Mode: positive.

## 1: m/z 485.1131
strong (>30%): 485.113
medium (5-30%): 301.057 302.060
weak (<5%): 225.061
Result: The ion is C23H21F3N2NaO3S+. Another ion of the same compound would help confirm this. (p = 0.90). Elutes at 344 s.
Peak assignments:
485.113 C23H21F3N2NaO3S+ (precursor)
225.061 C9H9F3N2Na+

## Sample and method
Instrument: impact HD
Study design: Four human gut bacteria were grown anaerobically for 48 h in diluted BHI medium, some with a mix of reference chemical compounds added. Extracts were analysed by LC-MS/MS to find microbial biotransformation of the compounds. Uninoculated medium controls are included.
Sample metadata: run type: pooled QC
Project: Human Gut Bacteria Pilot Biotransformation 48h
Keywords: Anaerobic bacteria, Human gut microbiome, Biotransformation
